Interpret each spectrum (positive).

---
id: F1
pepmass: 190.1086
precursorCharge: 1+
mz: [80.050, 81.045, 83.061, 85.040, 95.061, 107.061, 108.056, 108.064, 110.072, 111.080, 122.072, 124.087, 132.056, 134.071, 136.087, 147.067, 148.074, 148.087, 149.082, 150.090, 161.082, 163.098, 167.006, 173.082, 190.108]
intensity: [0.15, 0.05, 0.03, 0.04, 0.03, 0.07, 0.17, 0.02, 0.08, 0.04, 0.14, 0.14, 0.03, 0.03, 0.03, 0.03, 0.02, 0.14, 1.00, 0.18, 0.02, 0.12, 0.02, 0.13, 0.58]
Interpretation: Fragments: 149.082 C7H9N4+, 148.087 C8H10N3+, 124.087 C6H10N3+, 122.072 C6H8N3+, 108.056 C5H6N3+, 80.050 C5H6N+. The ion is C9H12N5+. Elutes at 460 s.

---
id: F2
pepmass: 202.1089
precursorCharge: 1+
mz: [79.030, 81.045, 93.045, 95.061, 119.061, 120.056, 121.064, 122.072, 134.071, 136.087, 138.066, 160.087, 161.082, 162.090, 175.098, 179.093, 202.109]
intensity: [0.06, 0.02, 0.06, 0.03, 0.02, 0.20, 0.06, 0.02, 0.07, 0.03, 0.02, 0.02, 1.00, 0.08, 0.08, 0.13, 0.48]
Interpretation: Peaks explained: 175.098 C9H11N4+, 161.082 C8H9N4+, 120.056 C6H6N3+. The ion is C10H12N5+. Elutes at 461 s.

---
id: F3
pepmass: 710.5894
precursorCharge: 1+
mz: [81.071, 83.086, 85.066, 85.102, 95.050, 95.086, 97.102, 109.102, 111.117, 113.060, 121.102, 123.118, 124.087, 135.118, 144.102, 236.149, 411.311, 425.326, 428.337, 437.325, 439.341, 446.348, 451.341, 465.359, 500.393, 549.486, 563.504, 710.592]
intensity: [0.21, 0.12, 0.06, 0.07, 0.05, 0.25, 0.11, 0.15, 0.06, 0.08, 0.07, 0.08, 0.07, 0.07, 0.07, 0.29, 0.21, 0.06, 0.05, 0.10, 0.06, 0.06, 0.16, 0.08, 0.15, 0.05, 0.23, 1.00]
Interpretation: Main product ions: 563.504 C36H67O4+, 95.086 C7H11+. Lipid: DGTS 32:1 (C42H79NO7, [M+H]+). Elutes at 462 s.

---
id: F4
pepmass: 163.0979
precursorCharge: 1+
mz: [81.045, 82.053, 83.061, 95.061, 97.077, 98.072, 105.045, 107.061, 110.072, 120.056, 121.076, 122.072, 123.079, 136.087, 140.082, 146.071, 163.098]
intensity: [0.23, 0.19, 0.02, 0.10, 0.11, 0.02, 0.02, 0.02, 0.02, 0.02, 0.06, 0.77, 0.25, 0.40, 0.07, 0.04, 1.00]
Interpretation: The ion is C8H11N4+. Elutes at 463 s.

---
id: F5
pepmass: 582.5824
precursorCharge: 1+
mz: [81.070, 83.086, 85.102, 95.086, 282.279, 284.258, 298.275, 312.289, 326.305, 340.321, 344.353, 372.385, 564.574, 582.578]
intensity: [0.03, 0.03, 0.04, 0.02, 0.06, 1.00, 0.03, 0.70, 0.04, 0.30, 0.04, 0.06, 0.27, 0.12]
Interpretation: Ion C37H76NO3+, likely [M+H]+ of C37H75NO3; structure open. Elutes at 466 s.

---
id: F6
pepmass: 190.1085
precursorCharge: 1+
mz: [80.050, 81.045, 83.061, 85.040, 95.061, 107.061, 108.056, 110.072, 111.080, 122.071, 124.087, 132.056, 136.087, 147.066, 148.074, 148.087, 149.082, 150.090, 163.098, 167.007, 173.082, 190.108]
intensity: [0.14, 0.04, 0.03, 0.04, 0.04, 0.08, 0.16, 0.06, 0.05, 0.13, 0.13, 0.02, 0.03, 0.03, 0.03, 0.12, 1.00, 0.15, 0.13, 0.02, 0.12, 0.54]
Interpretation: Main product ions: 149.082 C7H9N4+, 108.056 C5H6N3+. The ion is C9H12N5+. Elutes at 466 s.

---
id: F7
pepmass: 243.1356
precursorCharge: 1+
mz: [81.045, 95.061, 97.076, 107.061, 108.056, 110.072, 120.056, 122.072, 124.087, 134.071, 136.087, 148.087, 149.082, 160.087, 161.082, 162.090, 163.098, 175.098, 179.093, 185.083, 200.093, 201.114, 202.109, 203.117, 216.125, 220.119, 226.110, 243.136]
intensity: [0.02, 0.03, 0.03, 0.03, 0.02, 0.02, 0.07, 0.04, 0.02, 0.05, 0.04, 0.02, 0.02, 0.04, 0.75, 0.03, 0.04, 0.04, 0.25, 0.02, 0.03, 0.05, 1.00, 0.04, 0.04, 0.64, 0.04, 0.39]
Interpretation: The ion is C12H15N6+. Another ion of the same compound would help confirm this. Elutes at 466 s.

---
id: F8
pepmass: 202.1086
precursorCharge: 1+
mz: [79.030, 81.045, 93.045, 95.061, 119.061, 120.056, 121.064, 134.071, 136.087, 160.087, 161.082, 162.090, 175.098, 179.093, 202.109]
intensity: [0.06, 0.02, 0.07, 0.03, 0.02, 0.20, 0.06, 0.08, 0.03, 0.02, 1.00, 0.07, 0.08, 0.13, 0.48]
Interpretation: Fragment formulas: 175.098 C9H11N4+, 161.082 C8H9N4+, 134.071 C7H8N3+, 120.056 C6H6N3+. The ion is C10H12N5+. Elutes at 467 s.

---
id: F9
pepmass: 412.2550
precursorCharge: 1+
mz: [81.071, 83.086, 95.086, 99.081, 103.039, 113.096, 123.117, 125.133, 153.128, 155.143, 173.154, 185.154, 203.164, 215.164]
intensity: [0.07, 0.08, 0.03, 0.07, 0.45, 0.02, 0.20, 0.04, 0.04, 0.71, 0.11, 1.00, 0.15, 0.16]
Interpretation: Fragments: 203.164 C11H23O3+, 185.154 C11H21O2+, 173.154 C10H21O2+, 155.143 C10H19O+, 123.117 C9H15+, 103.039 C4H7O3+. Ion C18H38NO9+, likely [M+NH4]+ of C18H34O9; structure open. Elutes at 468 s.

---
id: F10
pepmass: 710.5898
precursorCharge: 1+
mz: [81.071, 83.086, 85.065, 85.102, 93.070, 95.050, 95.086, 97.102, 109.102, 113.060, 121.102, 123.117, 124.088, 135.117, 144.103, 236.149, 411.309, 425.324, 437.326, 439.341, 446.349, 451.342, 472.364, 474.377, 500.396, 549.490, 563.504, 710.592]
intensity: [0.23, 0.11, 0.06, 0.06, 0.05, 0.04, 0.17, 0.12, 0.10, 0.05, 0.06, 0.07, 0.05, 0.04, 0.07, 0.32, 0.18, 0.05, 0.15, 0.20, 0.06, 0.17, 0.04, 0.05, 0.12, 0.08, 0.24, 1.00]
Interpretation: Fragment formulas: 563.504 C36H67O4+, 500.396 C28H54NO6+, 451.342 C27H47O5+, 437.326 C26H45O5+, 95.086 C7H11+, 81.071 C6H9+. [M+H]+ of DGTS 32:1, C42H79NO7 (rule-based lipid annotation). Elutes at 468 s.

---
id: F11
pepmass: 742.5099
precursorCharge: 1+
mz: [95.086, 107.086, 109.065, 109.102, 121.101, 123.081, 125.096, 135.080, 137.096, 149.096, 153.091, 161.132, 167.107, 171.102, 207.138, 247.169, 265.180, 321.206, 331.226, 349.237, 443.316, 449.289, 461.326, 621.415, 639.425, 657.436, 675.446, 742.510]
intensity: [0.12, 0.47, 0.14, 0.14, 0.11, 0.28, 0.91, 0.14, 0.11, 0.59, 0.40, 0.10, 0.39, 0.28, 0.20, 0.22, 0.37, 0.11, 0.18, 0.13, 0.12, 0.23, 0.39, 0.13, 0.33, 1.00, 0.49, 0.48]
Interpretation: Main product ions: 657.436 C39H61O8+, 167.107 C10H15O2+, 153.091 C9H13O2+, 149.096 C10H13O+, 125.096 C8H13O+, 107.086 C8H11+. [M+NH4]+ of C40H68O11: Nigericin, COC1CC(CC2CCC(C)C(C(C)C(=O)O)O2)OC2(OC(C)(C3CCC(C)(C4OC(C5OC(O)(CO)C(C)CC5C)CC4C)O3)CC2C)C1C, or an isomer much like it. Elutes at 469 s.
Possible structures for C40H68O11 [M+NH4]+ (probability): 0.44 Nigericin, COC1CC(CC2CCC(C)C(C(C)C(=O)O)O2)OC2(OC(C)(C3CCC(C)(C4OC(C5OC(O)(CO)C(C)CC5C)CC4C)O3)CC2C)C1C; 0.14 Abierixin, COC1CC(CC(O)CCC(C)C=C(C)C(=O)O)OC2(OC(C)(C3CCC(C)(C4OC(C5OC(O)(CO)C(C)CC5C)CC4C)O3)CC2C)C1C; 0.42 other

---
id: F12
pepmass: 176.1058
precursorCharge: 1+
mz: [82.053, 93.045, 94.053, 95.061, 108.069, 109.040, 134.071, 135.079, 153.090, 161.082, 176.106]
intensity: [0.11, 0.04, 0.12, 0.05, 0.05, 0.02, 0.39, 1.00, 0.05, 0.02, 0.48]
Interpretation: No annotation. Elutes at 471 s.

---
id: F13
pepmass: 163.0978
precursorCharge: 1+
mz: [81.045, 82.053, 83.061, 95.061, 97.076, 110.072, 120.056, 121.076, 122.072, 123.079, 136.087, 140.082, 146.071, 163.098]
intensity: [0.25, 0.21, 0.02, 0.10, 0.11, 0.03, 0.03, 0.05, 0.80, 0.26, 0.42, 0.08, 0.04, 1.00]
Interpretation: Main product ions: 136.087 C7H10N3+, 122.072 C6H8N3+, 97.076 C5H9N2+, 81.045 C4H5N2+. The ion is C8H11N4+. Elutes at 471 s.

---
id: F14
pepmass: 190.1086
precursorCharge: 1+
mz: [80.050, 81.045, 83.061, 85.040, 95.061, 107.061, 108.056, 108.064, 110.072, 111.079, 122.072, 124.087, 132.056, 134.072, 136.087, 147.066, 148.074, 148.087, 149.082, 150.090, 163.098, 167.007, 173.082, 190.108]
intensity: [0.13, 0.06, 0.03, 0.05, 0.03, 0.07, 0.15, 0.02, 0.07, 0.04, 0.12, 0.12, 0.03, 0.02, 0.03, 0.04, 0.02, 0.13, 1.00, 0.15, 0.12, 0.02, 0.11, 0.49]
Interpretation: Fragments: 149.082 C7H9N4+, 148.087 C8H10N3+, 124.087 C6H10N3+, 122.072 C6H8N3+, 108.056 C5H6N3+, 80.050 C5H6N+. The ion is C9H12N5+. Elutes at 472 s.

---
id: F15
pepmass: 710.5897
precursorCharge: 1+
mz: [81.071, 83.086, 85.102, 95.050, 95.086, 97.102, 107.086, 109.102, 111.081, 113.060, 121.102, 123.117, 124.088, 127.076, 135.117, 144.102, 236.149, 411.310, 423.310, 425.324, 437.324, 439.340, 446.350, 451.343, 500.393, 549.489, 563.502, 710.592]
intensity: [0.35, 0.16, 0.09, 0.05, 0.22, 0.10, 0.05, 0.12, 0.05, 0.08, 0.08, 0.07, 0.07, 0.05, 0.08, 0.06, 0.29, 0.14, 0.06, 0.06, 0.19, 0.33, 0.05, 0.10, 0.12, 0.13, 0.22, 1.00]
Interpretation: Fragment formulas: 95.086 C7H11+, 83.086 C6H11+, 81.071 C6H9+. Lipid: DGTS 32:1 (C42H79NO7, [M+H]+). Elutes at 472 s.

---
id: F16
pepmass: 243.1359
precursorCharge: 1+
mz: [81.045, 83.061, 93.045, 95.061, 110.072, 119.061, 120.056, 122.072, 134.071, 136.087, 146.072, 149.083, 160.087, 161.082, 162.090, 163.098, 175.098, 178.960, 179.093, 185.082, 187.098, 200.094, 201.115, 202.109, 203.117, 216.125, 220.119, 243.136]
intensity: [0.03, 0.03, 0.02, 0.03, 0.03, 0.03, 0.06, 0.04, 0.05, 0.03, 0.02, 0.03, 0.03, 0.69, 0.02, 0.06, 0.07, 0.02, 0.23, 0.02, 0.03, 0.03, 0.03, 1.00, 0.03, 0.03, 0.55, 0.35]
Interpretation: The ion is C12H15N6+. Another ion of the same compound would help confirm this. Elutes at 472 s.

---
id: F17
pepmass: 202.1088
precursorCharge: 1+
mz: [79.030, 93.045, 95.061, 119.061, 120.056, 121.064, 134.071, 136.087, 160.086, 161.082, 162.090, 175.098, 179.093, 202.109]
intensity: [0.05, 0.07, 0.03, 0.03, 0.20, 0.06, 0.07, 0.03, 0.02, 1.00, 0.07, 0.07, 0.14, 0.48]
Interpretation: Main product ions: 175.098 C9H11N4+, 161.082 C8H9N4+, 134.071 C7H8N3+, 120.056 C6H6N3+. The ion is C10H12N5+. Elutes at 472 s.

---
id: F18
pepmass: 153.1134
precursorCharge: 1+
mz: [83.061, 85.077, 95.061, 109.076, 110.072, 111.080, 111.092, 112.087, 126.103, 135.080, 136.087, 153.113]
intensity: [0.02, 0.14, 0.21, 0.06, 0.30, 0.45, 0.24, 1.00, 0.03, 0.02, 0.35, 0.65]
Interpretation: Fragment formulas: 136.087 C7H10N3+, 112.087 C5H10N3+. The ion is C7H13N4+. Elutes at 473 s.

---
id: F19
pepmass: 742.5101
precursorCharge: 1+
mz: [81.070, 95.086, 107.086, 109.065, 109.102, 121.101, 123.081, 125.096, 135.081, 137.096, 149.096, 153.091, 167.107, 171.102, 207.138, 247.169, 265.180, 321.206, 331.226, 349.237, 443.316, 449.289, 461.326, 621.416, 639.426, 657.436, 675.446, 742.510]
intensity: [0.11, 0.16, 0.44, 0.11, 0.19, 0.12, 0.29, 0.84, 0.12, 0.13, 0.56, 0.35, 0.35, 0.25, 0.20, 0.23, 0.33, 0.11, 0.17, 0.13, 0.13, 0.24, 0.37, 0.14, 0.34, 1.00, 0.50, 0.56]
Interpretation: Assigned ions: 657.436 C39H61O8+, 149.096 C10H13O+, 125.096 C8H13O+. [M+NH4]+ of C40H68O11: Nigericin, COC1CC(CC2CCC(C)C(C(C)C(=O)O)O2)OC2(OC(C)(C3CCC(C)(C4OC(C5OC(O)(CO)C(C)CC5C)CC4C)O3)CC2C)C1C, or an isomer much like it. Elutes at 475 s.
Possible structures for C40H68O11 [M+NH4]+ (probability): 0.44 Nigericin, COC1CC(CC2CCC(C)C(C(C)C(=O)O)O2)OC2(OC(C)(C3CCC(C)(C4OC(C5OC(O)(CO)C(C)CC5C)CC4C)O3)CC2C)C1C; 0.14 Abierixin, COC1CC(CC(O)CCC(C)C=C(C)C(=O)O)OC2(OC(C)(C3CCC(C)(C4OC(C5OC(O)(CO)C(C)CC5C)CC4C)O3)CC2C)C1C; 0.42 other

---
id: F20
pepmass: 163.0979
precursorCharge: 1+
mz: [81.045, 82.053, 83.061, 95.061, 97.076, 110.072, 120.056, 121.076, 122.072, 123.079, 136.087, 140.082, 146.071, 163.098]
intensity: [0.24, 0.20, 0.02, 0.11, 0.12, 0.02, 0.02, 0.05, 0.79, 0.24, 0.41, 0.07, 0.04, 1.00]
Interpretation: Assigned ions: 136.087 C7H10N3+, 122.072 C6H8N3+, 121.076 C7H9N2+, 97.076 C5H9N2+, 95.061 C5H7N2+, 81.045 C4H5N2+. The ion is C8H11N4+. Elutes at 477 s.

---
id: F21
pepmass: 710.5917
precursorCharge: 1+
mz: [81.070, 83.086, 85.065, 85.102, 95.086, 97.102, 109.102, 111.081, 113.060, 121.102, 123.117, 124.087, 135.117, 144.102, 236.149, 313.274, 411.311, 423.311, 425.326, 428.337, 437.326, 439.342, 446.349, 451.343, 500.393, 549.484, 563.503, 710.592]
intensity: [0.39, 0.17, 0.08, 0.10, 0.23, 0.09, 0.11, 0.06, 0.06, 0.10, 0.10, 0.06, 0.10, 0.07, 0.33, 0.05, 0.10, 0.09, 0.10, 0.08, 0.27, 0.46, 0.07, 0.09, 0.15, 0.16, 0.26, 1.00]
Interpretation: [M+H]+ of DGTS 32:1, C42H79NO7 (rule-based lipid annotation). Elutes at 477 s.

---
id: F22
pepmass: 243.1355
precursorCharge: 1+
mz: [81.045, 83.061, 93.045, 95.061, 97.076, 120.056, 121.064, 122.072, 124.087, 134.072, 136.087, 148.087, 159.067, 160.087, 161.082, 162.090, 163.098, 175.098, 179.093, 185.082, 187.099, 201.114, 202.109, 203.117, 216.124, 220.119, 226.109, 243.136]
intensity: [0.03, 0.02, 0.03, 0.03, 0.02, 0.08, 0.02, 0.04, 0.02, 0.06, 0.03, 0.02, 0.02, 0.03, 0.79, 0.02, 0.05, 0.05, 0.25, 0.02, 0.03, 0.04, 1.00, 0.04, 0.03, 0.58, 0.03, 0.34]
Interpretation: The ion is C12H15N6+. Another ion of the same compound would help confirm this. Elutes at 478 s.
